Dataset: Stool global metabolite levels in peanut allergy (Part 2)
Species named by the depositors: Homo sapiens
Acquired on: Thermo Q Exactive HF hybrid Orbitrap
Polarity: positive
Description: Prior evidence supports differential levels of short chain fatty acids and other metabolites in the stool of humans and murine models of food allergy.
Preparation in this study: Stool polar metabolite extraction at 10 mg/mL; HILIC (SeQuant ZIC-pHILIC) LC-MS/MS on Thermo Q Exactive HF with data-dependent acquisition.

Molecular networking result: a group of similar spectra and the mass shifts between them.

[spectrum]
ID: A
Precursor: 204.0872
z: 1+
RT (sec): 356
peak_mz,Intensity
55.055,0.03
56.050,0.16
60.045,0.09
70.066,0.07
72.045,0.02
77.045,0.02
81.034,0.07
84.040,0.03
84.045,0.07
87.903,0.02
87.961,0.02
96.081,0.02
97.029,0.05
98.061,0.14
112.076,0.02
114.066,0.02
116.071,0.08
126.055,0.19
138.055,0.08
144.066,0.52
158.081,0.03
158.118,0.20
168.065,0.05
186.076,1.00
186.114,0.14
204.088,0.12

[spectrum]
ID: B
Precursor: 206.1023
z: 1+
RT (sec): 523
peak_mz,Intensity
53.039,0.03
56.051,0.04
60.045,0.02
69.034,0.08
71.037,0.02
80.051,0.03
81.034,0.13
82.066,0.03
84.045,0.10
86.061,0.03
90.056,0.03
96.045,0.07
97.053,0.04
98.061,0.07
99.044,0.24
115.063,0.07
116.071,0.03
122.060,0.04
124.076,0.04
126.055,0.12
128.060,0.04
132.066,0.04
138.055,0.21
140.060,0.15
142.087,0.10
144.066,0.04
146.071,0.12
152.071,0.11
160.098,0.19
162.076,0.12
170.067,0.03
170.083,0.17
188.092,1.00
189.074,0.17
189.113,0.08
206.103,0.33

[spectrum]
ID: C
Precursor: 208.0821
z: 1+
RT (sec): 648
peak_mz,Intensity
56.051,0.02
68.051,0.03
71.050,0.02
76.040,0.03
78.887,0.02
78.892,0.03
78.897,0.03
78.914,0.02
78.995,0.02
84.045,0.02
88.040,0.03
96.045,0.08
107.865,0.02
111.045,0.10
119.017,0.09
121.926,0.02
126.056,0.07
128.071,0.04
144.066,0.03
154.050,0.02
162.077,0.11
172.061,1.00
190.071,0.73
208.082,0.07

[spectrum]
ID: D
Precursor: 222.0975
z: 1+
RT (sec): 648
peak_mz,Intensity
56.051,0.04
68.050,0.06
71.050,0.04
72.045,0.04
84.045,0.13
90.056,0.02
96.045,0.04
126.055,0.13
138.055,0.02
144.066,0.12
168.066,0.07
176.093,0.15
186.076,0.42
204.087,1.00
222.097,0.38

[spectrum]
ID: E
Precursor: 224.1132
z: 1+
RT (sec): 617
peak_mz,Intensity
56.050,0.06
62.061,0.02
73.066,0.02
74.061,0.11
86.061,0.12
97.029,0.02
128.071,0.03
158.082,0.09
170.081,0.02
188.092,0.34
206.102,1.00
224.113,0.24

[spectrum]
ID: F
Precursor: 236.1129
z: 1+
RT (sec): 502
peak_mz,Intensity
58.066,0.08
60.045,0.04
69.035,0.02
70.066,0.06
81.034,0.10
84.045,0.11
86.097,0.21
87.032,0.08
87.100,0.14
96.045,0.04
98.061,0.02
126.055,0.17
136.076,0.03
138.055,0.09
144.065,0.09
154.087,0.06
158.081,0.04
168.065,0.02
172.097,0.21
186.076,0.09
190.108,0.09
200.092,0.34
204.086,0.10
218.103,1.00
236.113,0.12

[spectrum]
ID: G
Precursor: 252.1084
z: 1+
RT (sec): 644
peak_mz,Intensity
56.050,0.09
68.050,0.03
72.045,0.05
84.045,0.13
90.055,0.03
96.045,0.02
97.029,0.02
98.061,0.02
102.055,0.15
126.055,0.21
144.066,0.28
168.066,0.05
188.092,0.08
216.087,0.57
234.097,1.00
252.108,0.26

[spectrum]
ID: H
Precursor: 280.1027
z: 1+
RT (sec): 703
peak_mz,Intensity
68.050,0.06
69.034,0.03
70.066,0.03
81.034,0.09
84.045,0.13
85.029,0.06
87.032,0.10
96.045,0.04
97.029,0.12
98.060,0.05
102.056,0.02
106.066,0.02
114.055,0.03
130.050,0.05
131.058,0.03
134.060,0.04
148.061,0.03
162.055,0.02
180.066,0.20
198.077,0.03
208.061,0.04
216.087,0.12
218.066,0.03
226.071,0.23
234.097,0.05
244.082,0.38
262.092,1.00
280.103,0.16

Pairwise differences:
G = D +CH2O (30.011)
E = D +H2 (2.016)
D = C +CH2 (14.015)
H = D +C2H2O2 (58.005)
F = D +CH2 (14.015)
D = B +O (15.995)
D = A +H2O (18.010)

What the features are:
D: [M+H]+ of C8H15NO6. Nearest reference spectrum N-acetylglucosamine, CC(O)=NC1C(O)OC(CO)C(O)C1O; the fit is partial, so an isomer is as likely. Could also be N-Acetyl-D-Mannosamine (CC(O)=NC(C=O)C(O)C(O)C(O)CO).
G: Ion C9H18NO7+, likely [M+H]+ of C9H17NO7; structure open. Estimated probability 0.96.
E: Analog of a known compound (O=CC(NCC(O)CO)C(O)C(O)C(O)CO); mass difference -30.0106, -CH2O. 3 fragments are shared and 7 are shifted. Ion C8H18NO6+, neutral C8H17NO6. Treat the relationship as a lead only.
C: Ion C7H14NO6+, likely [M+H]+ of C7H13NO6; structure open.
H: Ion C10H18NO8+, likely [M+H]+ of C10H17NO8; structure open. Estimated probability 0.97.
F: Ion C9H18NO6+, likely [M+H]+ of C9H17NO6; structure open. Estimated probability 0.91.
B: The ion is C8H16NO5+. Estimated probability 0.98.
A: The ion is C8H14NO5+.
